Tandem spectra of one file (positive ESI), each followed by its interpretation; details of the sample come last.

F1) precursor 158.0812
158.081; 100 "C7H12NO3+ (precursor)",
112.076; 83 "C6H10NO+ (CH2O2 lost)",
84.045; 24 "C4H6NO+ (C3H6O2 lost)",
112.112; 13,
98.060; 12 "C5H8NO+ (C2H4O2 lost)",
125.003; 8,
140.071; 8 "C7H10NO2+ (H2O lost)",
113.030; 6,
130.086; 5 "C6H12NO2+ (CO lost)",
112.022; 5,
84.081; 5 "C5H10N+ (C2H2O3 lost)",
70.066; 4 "C4H8N+ (C3H4O3 lost)",
86.097; 4 "C5H12N+ (C2O3 lost)",
97.008; 3
-> The ion is C7H12NO3+. Class: Carboxylic acids and derivatives. (p = 1.00). RT = 0.5 min.
Chance of each structure: 2-(ethylamino)pentanedioic acid, CCNC(CCC(=O)O)C(=O)O as [M+H-H2O]+: 10%; 1-ethyl-5-oxopyrrolidine-2-carboxylic acid, CCN1C(=O)CCC1C(=O)O as [M+H]+: 6%; none of these: 84%

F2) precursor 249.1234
249.123; 100 "C13H17N2O3+ (precursor)",
84.081; 37 "C5H10N+",
72.081; 30 "C4H10N+",
149.071; 17 "C8H9N2O+",
70.066; 11 "C4H8N+",
101.060; 9 "C5H9O2+",
231.112; 8,
150.058; 7,
55.055; 7 "C4H7+",
130.086; 6 "C6H12NO2+",
150.091; 5 "C9H12NO+ (C4H5NO2 lost)",
184.043; 4,
84.045; 4 "C4H6NO+",
131.061; 4 "C8H7N2+",
86.097; 4 "C5H12N+",
230.048; 4,
184.096; 4,
56.050; 3 "C3H6N+",
120.081; 3 "C8H10N+",
83.050; 3 "C5H7O+",
104.053; 3,
116.071; 3 "C5H10NO2+",
110.072; 3,
95.060; 2 "C5H7N2+",
100.076; 2 "C5H10NO+",
125.024; 2 "C6H5O3+",
85.065; 2 "C5H9O+",
138.092; 2 "C8H12NO+",
128.071; 2 "C6H10NO2+",
82.066; 2 "C5H8N+",
130.050; 2 "C5H8NO3+",
203.118; 2 "C12H15N2O+ (CH2O2 lost)",
231.050; 2,
73.085; 2,
85.085; 2,
132.081; 2 "C9H10N+"
-> Ion C13H17N2O3+; neutral C13H16N2O3, RDBE 7; structure open. RT = 0.5 min

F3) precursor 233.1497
74.061; 100 "C3H8NO+",
132.102; 30 "C6H14NO2+",
86.097; 28 "C5H12N+",
187.144; 26 "C9H19N2O2+ (CH2O2 lost)",
233.150; 10 "C10H21N2O4+ (precursor)",
56.050; 10 "C3H6N+",
84.081; 10 "C5H10N+",
70.066; 5 "C4H8N+",
215.139; 5 "C10H19N2O3+ (H2O lost)",
101.071; 5 "C4H9N2O+"
-> The ion is C10H21N2O4+. Class: Carboxylic acids and derivatives. (p = 1.00). RT = 0.5 min

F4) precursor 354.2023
354.203; 100 "C17H28N3O5+ (precursor)",
291.170; 41 "C16H23N2O3+ (CH5NO2 lost)",
84.081; 16 "C5H10N+",
309.181; 13 "C16H25N2O4+ (CH3NO lost)",
337.176; 9 "C17H25N2O5+ (NH3 lost)",
225.124; 8 "C11H17N2O3+",
130.086; 6 "C6H12NO2+",
191.118; 5 "C11H15N2O+",
122.072; 5 "C6H8N3+",
70.066; 4 "C4H8N+",
310.213; 3 "C16H28N3O3+ (CO2 lost)",
86.097; 3 "C5H12N+",
207.113; 3 "C11H15N2O2+",
292.175; 3,
101.060; 2 "C5H9O2+",
237.124; 2 "C12H17N2O3+",
319.166; 2 "C17H23N2O4+ (H2O + NH3 lost)",
116.071; 2 "C5H10NO2+",
125.071; 2 "C6H9N2O+"
-> Tentative composition C17H28N3O5+. (p = 0.64). RT = 0.5 min

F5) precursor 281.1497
281.150; 100 "C14H21N2O4+ (precursor)",
263.139; 30 "C14H19N2O3+ (H2O lost)",
84.081; 24 "C5H10N+",
72.081; 16 "C4H10N+",
101.060; 9 "C5H9O2+",
136.076; 8 "C8H10NO+",
120.081; 6 "C8H10N+",
55.055; 6 "C4H7+",
163.087; 6 "C9H11N2O+",
181.097; 5 "C9H13N2O2+",
70.066; 5 "C4H8N+",
176.071; 4 "C10H10NO2+",
180.065; 3 "C9H10NO3+",
182.082; 3 "C9H12NO3+ (C5H9NO lost)",
264.145; 3,
123.079; 3,
130.087; 3 "C6H12NO2+",
84.045; 2 "C4H6NO+",
116.071; 2 "C5H10NO2+",
83.050; 2 "C5H7O+",
86.097; 2 "C5H12N+",
235.109; 2 "C12H15N2O3+ (C2H6O lost)",
195.113; 2 "C10H15N2O2+ (C4H6O2 lost)",
152.054; 2,
135.092; 2 "C8H11N2+",
85.085; 2,
137.079; 2,
262.156; 2,
56.050; 1 "C3H6N+",
110.072; 1,
164.071; 1 "C9H10NO2+",
235.143; 1,
182.117; 1 "C10H16NO2+ (C4H5NO2 lost)"
-> Likely formula C14H20N2O4 ([M+H]+, ion C14H21N2O4+). (p = 0.75). RT = 0.6 min.
Chance of each structure for C14H20N2O4 [M+H]+: 2-(5-aminopentanoylamino)-3-(4-hydroxyphenyl)propanoic acid, NCCCCC(=O)NC(Cc1ccc(O)cc1)C(=O)O: 31%; Val-Tyr, CC(C)C(N)C(=O)NC(Cc1ccc(O)cc1)C(=O)O: 8%; none of these: 61%

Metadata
Source: Rattus norvegicus
Acquired on: Q Exactive
Preparation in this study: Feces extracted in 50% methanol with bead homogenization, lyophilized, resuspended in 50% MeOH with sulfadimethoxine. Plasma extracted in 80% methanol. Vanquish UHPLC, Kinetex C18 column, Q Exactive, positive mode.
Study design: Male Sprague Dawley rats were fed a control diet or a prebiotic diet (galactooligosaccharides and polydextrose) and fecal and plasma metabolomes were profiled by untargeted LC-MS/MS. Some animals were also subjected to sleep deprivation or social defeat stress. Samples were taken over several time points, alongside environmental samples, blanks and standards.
Material: feces
Time: time point 1
Treatment: prebiotic diet (GOS and polydextrose)
Strain: Sprague Dawley
Method: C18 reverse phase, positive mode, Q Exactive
Extract: methanol-water methanol-water (1:1)
Latitude and longitude as deposited: 42.06 N, 87.67 W
Title: ONR Primary - Stool and Plasma
